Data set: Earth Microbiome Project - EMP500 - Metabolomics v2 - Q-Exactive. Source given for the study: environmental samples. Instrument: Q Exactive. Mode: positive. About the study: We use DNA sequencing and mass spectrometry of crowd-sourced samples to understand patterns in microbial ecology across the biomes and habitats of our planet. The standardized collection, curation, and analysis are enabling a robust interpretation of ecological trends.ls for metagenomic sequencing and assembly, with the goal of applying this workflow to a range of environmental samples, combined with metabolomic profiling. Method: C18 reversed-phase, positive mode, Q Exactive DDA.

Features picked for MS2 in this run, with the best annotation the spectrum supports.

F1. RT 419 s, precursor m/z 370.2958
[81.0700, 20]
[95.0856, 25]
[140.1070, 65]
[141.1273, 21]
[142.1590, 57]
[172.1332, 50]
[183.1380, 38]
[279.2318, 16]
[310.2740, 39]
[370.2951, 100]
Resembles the [M+CH3CN+H]+ spectrum of 8-hydroxy-8-(3-octyloxiran-2-yl)octanoic acid (CCCCCCCCC1OC1C(O)CCCCCCC(=O)O, m/z 356.2795); the precursor differs by +CH2. Formula C19H36O4, [M+CH3CN+H]+. Likely change: one more CH2 (methylated form or homolog).
Annotated peaks: 370.2951 C21H40NO4+ precursor; 310.2740 C19H36NO2+; 279.2318 C18H31O2+; 183.1380 C11H19O2+; 172.1332 C9H18NO2+; 142.1590 C9H20N+; 141.1273 C9H17O+; 140.1070 C8H14NO+; 95.0856 C7H11+; 81.0700 C6H9+

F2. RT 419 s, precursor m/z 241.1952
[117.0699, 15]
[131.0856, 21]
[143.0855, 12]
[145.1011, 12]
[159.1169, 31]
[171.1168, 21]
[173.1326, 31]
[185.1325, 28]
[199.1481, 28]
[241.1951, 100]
Composition C18H25+; not identified further.
Annotated peaks: 241.1951 C18H25+ precursor; 199.1481 C15H19+; 185.1325 C14H17+; 173.1326 C13H17+; 171.1168 C13H15+; 159.1169 C12H15+; 145.1011 C11H13+; 143.0855 C11H11+; 131.0856 C10H11+; 117.0699 C9H9+

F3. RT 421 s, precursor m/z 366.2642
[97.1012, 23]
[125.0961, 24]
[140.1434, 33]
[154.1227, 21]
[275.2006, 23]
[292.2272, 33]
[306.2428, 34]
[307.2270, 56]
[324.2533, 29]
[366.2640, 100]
Composition C21H36NO4+; not identified further.
Annotated peaks: 366.2640 C21H36NO4+ precursor; 324.2533 C19H34NO3+; 307.2270 C19H31O3+; 306.2428 C19H32NO2+; 292.2272 C18H30NO2+; 275.2006 C18H27O2+; 154.1227 C9H16NO+; 140.1434 C9H18N+; 125.0961 C8H13O+; 97.1012 C7H13+

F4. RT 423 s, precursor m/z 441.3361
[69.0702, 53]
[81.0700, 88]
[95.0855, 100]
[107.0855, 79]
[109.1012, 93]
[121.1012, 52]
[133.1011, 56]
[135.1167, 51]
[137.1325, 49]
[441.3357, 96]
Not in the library, but it fragments like Ergosterol peroxide (CC(C)C(C)C=CC(C)C1CCC2C1(C)CCC1C23C=CC2(CC(O)CCC12C)OO3) offset by +12.0000 = +C. That gives C29H44O3 ([M+H]+). The scaffold is a hypothesis.
Annotated peaks: 441.3357 C29H45O3+ precursor; 137.1325 C10H17+; 109.1012 C8H13+; 107.0855 C8H11+; 95.0855 C7H11+; 81.0700 C6H9+; 69.0702 C5H9+

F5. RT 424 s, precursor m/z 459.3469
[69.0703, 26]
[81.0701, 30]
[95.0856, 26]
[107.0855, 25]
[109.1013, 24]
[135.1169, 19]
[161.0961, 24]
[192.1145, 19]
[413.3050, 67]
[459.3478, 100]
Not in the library, but it fragments like Ergosterol peroxide (CC(C)C(C)C=CC(C)C1CCC2C1(C)CCC1C23C=CC2(CC(O)CCC12C)OO3) offset by +30.0106 = +CH2O. So [M+H]+ of C29H46O4. The link is tentative.
Annotated peaks: 459.3478 C29H47O4+ precursor; 161.0961 C11H13O+; 109.1013 C8H13+; 107.0855 C8H11+; 95.0856 C7H11+; 81.0701 C6H9+; 69.0703 C5H9+

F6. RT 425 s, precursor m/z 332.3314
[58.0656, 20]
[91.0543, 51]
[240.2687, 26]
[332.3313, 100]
Composition C23H42N+; not identified further. Class: Benzene and substituted derivatives.
Annotated peaks: 332.3313 C23H42N+ precursor; 240.2687 C16H34N+; 91.0543 C7H7+; 58.0656 C3H8N+

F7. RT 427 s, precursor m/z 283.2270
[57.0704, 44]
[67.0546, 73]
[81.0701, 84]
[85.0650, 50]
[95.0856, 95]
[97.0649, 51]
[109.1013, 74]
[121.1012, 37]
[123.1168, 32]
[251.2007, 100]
Composition C17H31O3+; not identified further.
Annotated peaks: 251.2007 C16H27O2+; 123.1168 C9H15+; 109.1013 C8H13+; 97.0649 C6H9O+; 95.0856 C7H11+; 85.0650 C5H9O+; 81.0701 C6H9+; 67.0546 C5H7+; 57.0704 C4H9+

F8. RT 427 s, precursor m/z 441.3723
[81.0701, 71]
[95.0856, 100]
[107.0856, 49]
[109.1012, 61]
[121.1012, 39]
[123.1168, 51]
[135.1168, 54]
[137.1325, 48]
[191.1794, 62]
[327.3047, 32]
Composition C30H49O2+; not identified further. Class: Prenol lipids.
Annotated peaks: 327.3047 C24H39+; 191.1794 C14H23+; 137.1325 C10H17+; 123.1168 C9H15+; 109.1012 C8H13+; 107.0856 C8H11+; 95.0856 C7H11+; 81.0701 C6H9+

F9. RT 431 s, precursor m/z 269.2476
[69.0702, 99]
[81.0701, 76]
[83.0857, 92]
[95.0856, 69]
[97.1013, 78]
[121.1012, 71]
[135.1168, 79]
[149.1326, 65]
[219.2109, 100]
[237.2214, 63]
Composition C17H33O2+; not identified further. Class: Fatty Acyls.
Annotated peaks: 237.2214 C16H29O+; 219.2109 C16H27+; 97.1013 C7H13+; 95.0856 C7H11+; 83.0857 C6H11+; 81.0701 C6H9+; 69.0702 C5H9+
Ranked candidates for C17H34O3 [M+H-H2O]+: methyl 7-hydroxyhexadecanoate, CCCCCCCCCC(O)CCCCCC(=O)OC (7%); methyl 10-hydroxyhexadecanoate, CCCCCCC(O)CCCCCCCCC(=O)OC (7%); methyl 8-hydroxyhexadecanoate, CCCCCCCCC(O)CCCCCCC(=O)OC (6%); methyl 6-hydroxyhexadecanoate, CCCCCCCCCCC(O)CCCCC(=O)OC (5%); methyl 9-hydroxyhexadecanoate, CCCCCCCC(O)CCCCCCCC(=O)OC (3%); not listed (72%)

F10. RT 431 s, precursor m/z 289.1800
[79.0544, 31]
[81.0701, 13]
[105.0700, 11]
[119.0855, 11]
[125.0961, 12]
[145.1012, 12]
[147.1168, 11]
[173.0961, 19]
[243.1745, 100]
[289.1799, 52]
Composition C18H25O3+; not identified further.
Annotated peaks: 289.1799 C18H25O3+ precursor; 243.1745 C17H23O+; 173.0961 C12H13O+; 145.1012 C11H13+; 125.0961 C8H13O+; 119.0855 C9H11+; 105.0700 C8H9+; 81.0701 C6H9+; 79.0544 C6H7+

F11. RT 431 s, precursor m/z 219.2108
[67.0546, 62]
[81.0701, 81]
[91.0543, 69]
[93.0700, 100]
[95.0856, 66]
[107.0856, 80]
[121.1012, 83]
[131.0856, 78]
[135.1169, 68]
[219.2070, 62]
Composition C16H27+; not identified further.
Annotated peaks: 107.0856 C8H11+; 95.0856 C7H11+; 93.0700 C7H9+; 91.0543 C7H7+; 81.0701 C6H9+; 67.0546 C5H7+

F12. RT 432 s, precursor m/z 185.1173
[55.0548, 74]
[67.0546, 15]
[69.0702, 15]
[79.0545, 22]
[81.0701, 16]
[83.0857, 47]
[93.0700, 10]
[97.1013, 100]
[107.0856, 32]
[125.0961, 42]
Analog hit: Azelaic acid | O=C(O)CCCCCCCC(=O)O | [M+H-H2O]+ | delta +14.0157 | +CH2. That gives C10H17O3+. Likely change: one more CH2 (methylated form or homolog).
Annotated peaks: 125.0961 C8H13O+; 107.0856 C8H11+; 97.1013 C7H13+; 93.0700 C7H9+; 83.0857 C6H11+; 81.0701 C6H9+; 79.0545 C6H7+; 69.0702 C5H9+; 67.0546 C5H7+; 55.0548 C4H7+

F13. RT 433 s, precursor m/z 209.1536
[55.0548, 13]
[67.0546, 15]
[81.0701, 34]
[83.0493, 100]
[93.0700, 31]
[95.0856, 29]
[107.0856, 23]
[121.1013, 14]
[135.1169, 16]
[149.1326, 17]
Composition C13H21O2+; not identified further.
Annotated peaks: 149.1326 C11H17+; 107.0856 C8H11+; 95.0856 C7H11+; 93.0700 C7H9+; 83.0493 C5H7O+; 81.0701 C6H9+; 67.0546 C5H7+; 55.0548 C4H7+

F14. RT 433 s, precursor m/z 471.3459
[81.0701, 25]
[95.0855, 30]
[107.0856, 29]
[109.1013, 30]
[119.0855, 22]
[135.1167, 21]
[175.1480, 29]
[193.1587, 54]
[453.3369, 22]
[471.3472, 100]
C30H47O4+; most likely C30H46O4 as [M+H]+. No structure assigned. Class: Prenol lipids.
Annotated peaks: 471.3472 C30H47O4+ precursor; 453.3369 C30H45O3+; 193.1587 C13H21O+; 175.1480 C13H19+; 119.0855 C9H11+; 109.1013 C8H13+; 107.0856 C8H11+; 95.0855 C7H11+; 81.0701 C6H9+

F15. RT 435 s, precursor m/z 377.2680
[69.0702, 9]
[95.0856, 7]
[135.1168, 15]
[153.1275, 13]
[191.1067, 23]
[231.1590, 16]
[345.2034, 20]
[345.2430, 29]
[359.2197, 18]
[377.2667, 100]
C23H37O4+; most likely C23H36O4 as [M+H]+. No structure assigned.
Annotated peaks: 377.2667 C23H37O4+ precursor; 345.2430 C22H33O3+; 231.1590 C12H23O4+; 191.1067 C12H15O2+; 153.1275 C10H17O+; 95.0856 C7H11+; 69.0702 C5H9+

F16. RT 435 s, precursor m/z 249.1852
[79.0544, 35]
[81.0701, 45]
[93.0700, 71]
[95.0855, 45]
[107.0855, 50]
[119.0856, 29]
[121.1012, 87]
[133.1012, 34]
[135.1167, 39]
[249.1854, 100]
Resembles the [M+H-H2O]+ spectrum of FA 18:3;O (m/z 277.2162); the precursor differs by -C2H4. That gives C16H25O2+. Treat the relationship as a lead only.
Annotated peaks: 249.1854 C16H25O2+ precursor; 119.0856 C9H11+; 107.0855 C8H11+; 95.0855 C7H11+; 93.0700 C7H9+; 81.0701 C6H9+; 79.0544 C6H7+

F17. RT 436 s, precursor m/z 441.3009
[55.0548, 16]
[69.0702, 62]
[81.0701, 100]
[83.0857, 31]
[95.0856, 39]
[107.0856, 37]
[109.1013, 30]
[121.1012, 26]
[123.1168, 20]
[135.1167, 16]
Composition C28H41O4+; not identified further.
Annotated peaks: 123.1168 C9H15+; 109.1013 C8H13+; 107.0856 C8H11+; 95.0856 C7H11+; 83.0857 C6H11+; 81.0701 C6H9+; 69.0702 C5H9+; 55.0548 C4H7+

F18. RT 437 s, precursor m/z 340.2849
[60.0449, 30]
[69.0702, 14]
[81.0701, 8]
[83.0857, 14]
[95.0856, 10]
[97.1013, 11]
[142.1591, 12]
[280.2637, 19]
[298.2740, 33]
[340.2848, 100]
Composition C20H38NO3+; not identified further.
Annotated peaks: 340.2848 C20H38NO3+ precursor; 298.2740 C18H36NO2+; 280.2637 C18H34NO+; 142.1591 C9H20N+; 97.1013 C7H13+; 95.0856 C7H11+; 83.0857 C6H11+; 81.0701 C6H9+; 69.0702 C5H9+; 60.0449 C2H6NO+

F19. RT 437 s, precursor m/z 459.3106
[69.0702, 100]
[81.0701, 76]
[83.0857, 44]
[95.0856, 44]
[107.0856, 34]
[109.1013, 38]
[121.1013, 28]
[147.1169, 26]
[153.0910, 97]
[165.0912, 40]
Composition C28H43O5+; not identified further.
Annotated peaks: 165.0912 C10H13O2+; 153.0910 C9H13O2+; 109.1013 C8H13+; 107.0856 C8H11+; 95.0856 C7H11+; 83.0857 C6H11+; 81.0701 C6H9+; 69.0702 C5H9+

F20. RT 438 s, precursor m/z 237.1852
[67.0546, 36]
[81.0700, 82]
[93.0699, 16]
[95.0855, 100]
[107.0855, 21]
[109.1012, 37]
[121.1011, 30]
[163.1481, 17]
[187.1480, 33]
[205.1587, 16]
Composition C15H25O2+; not identified further.
Annotated peaks: 205.1587 C14H21O+; 187.1480 C14H19+; 163.1481 C12H19+; 109.1012 C8H13+; 107.0855 C8H11+; 95.0855 C7H11+; 93.0699 C7H9+; 81.0700 C6H9+; 67.0546 C5H7+

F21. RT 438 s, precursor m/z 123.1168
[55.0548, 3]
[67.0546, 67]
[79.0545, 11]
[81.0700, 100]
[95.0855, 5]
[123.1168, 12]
Composition C9H15+; not identified further.
Annotated peaks: 123.1168 C9H15+ precursor; 95.0855 C7H11+; 81.0700 C6H9+; 79.0545 C6H7+; 67.0546 C5H7+

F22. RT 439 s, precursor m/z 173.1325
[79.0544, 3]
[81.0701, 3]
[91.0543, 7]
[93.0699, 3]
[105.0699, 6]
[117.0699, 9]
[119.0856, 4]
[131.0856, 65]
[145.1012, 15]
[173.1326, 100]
Composition C13H17+; not identified further.
Annotated peaks: 173.1326 C13H17+ precursor; 145.1012 C11H13+; 131.0856 C10H11+; 119.0856 C9H11+; 117.0699 C9H9+; 105.0699 C8H9+; 93.0699 C7H9+; 91.0543 C7H7+; 81.0701 C6H9+

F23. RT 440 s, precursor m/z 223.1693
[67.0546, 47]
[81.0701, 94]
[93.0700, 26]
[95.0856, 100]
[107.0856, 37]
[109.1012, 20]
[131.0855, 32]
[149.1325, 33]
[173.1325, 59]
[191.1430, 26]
Composition C14H23O2+; not identified further.
Annotated peaks: 191.1430 C13H19O+; 173.1325 C13H17+; 149.1325 C11H17+; 109.1012 C8H13+; 107.0856 C8H11+; 95.0856 C7H11+; 93.0700 C7H9+; 81.0701 C6H9+; 67.0546 C5H7+

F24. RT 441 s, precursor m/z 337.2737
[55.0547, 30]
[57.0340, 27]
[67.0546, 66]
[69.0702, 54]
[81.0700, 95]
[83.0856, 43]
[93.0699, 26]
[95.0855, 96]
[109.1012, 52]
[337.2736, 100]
Composition C21H37O3+; not identified further.
Annotated peaks: 337.2736 C21H37O3+ precursor; 109.1012 C8H13+; 95.0855 C7H11+; 93.0699 C7H9+; 83.0856 C6H11+; 81.0700 C6H9+; 69.0702 C5H9+; 67.0546 C5H7+; 57.0340 C3H5O+; 55.0547 C4H7+

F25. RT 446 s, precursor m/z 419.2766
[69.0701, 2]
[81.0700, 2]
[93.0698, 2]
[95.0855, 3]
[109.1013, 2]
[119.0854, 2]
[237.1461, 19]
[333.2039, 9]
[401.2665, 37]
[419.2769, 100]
C23H40NaO5+; most likely C23H40O5 as [M+Na]+. No structure assigned. Class: Fatty Acyls.
Annotated peaks: 419.2769 C23H40NaO5+ precursor; 401.2665 C23H38NaO4+; 333.2039 C18H30NaO4+; 237.1461 C12H22NaO3+; 119.0854 C9H11+; 109.1013 C8H13+; 95.0855 C7H11+; 93.0698 C7H9+; 81.0700 C6H9+; 69.0701 C5H9+
Ranked candidates for C23H40O5 [M+Na]+: CCCCC(O)C(C)(C)C=CC1C(O)CC(=O)C1CCCCCCC(=O)OC (6%); CCC=C(C)CC(C)C(=O)C(C)C1(O)OC(C(C)C(=O)CC)C(C)C(O)C1C (3%); CCCCC(C)(O)CC=CC1CCC(=O)C1CCCCCCC(=O)C(O)OC (3%); not listed (88%)

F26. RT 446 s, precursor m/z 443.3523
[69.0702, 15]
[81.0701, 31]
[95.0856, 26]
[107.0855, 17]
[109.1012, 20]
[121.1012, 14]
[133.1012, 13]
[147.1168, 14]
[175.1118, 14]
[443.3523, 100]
C29H47O3+; most likely C29H46O3 as [M+H]+. No structure assigned.
Annotated peaks: 443.3523 C29H47O3+ precursor; 175.1118 C12H15O+; 109.1012 C8H13+; 107.0855 C8H11+; 95.0856 C7H11+; 81.0701 C6H9+; 69.0702 C5H9+

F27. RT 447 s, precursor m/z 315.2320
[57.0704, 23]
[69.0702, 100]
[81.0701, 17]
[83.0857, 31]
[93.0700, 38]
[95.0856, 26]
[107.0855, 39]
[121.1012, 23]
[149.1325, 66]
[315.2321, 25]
Composition C21H31O2+; not identified further.
Annotated peaks: 315.2321 C21H31O2+ precursor; 149.1325 C11H17+; 107.0855 C8H11+; 95.0856 C7H11+; 93.0700 C7H9+; 83.0857 C6H11+; 81.0701 C6H9+; 69.0702 C5H9+; 57.0704 C4H9+

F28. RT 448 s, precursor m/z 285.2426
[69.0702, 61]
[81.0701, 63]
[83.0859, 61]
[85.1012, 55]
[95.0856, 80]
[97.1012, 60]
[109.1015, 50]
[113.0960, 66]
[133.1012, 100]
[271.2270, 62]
C17H33O3+; most likely C17H32O3 as [M+H]+. No structure assigned.
Annotated peaks: 271.2270 C16H31O3+; 113.0960 C7H13O+; 109.1015 C8H13+; 97.1012 C7H13+; 95.0856 C7H11+; 85.1012 C6H13+; 83.0859 C6H11+; 81.0701 C6H9+; 69.0702 C5H9+
Ranked candidates for C17H32O3 [M+H]+: methyl 12-oxohexadecanoate, CCCCC(=O)CCCCCCCCCCC(=O)OC (10%); methyl 11-oxohexadecanoate, CCCCCC(=O)CCCCCCCCCC(=O)OC (3%); not listed (87%)

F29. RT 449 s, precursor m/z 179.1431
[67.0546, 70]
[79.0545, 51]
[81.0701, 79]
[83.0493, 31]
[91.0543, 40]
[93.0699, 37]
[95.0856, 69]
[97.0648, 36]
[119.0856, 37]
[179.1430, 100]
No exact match. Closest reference: FA 18:2 ([M+H-H2O]+ 263.2369), shifted by -84.0939 (-C6H12). That gives C12H19O+.
Annotated peaks: 179.1430 C12H19O+ precursor; 119.0856 C9H11+; 97.0648 C6H9O+; 95.0856 C7H11+; 93.0699 C7H9+; 91.0543 C7H7+; 83.0493 C5H7O+; 81.0701 C6H9+; 79.0545 C6H7+; 67.0546 C5H7+

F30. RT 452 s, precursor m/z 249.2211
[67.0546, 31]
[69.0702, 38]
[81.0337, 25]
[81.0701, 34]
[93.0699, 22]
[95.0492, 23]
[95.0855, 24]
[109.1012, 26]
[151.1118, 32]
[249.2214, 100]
Composition C17H29O+; not identified further.
Annotated peaks: 249.2214 C17H29O+ precursor; 151.1118 C10H15O+; 109.1012 C8H13+; 95.0855 C7H11+; 95.0492 C6H7O+; 93.0699 C7H9+; 81.0701 C6H9+; 81.0337 C5H5O+; 69.0702 C5H9+; 67.0546 C5H7+

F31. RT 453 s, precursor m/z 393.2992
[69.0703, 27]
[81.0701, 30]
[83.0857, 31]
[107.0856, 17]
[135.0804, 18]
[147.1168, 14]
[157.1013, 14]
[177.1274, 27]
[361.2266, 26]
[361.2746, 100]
Composition C24H41O4+; not identified further.
Annotated peaks: 361.2746 C23H37O3+; 177.1274 C12H17O+; 157.1013 C12H13+; 135.0804 C9H11O+; 107.0856 C8H11+; 83.0857 C6H11+; 81.0701 C6H9+; 69.0703 C5H9+

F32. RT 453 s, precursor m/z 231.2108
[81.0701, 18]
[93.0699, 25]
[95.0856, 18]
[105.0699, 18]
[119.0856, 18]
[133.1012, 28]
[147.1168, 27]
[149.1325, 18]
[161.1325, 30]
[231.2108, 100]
Composition C17H27+; not identified further.
Annotated peaks: 231.2108 C17H27+ precursor; 161.1325 C12H17+; 149.1325 C11H17+; 119.0856 C9H11+; 105.0699 C8H9+; 95.0856 C7H11+; 93.0699 C7H9+; 81.0701 C6H9+

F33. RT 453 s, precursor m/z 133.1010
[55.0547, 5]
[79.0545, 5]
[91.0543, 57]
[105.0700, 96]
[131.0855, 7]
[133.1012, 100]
Composition C10H13+; not identified further.
Annotated peaks: 105.0700 C8H9+; 91.0543 C7H7+; 79.0545 C6H7+; 55.0547 C4H7+

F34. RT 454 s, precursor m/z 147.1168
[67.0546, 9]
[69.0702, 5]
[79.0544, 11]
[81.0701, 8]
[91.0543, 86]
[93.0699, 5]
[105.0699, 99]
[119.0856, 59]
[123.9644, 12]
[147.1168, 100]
Composition C11H15+; not identified further.
Annotated peaks: 119.0856 C9H11+; 105.0699 C8H9+; 93.0699 C7H9+; 91.0543 C7H7+; 81.0701 C6H9+; 79.0544 C6H7+; 69.0702 C5H9+; 67.0546 C5H7+

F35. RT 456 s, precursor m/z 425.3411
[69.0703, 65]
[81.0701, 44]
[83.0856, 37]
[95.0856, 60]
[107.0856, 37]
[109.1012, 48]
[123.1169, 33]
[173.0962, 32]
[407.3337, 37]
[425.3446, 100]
Not annotated.

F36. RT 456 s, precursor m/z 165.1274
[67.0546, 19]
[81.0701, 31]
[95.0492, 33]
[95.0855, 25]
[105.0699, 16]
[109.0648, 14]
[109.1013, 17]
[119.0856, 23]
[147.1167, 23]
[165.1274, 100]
Composition C11H17O+; not identified further.
Annotated peaks: 165.1274 C11H17O+ precursor; 119.0856 C9H11+; 109.1013 C8H13+; 109.0648 C7H9O+; 105.0699 C8H9+; 95.0855 C7H11+; 95.0492 C6H7O+; 81.0701 C6H9+; 67.0546 C5H7+

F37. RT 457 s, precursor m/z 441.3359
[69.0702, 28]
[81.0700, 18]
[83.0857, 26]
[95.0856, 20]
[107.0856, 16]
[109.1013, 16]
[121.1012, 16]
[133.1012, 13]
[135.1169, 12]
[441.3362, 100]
Composition C29H45O3+; not identified further.
Annotated peaks: 441.3362 C29H45O3+ precursor; 109.1013 C8H13+; 107.0856 C8H11+; 95.0856 C7H11+; 83.0857 C6H11+; 81.0700 C6H9+; 69.0702 C5H9+

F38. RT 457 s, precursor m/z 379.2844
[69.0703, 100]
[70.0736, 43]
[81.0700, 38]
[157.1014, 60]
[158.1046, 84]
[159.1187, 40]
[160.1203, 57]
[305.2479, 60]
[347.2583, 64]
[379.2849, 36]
Composition C23H39O4+; not identified further.
Annotated peaks: 379.2849 C23H39O4+ precursor; 347.2583 C22H35O3+; 305.2479 C20H33O2+; 157.1014 C12H13+; 81.0700 C6H9+; 69.0703 C5H9+
Ranked candidates for C23H38O4 [M+H]+: Meteneprost, C=C1CC(O)C(C=CC(O)C(C)(C)CCCC)C1CC=CCCCC(=O)O (10%); Trimoprostil, CCCCC(C)(C)C(O)C=CC1C(C)CC(=O)C1CC=CCCCC(=O)O (5%); not listed (85%)
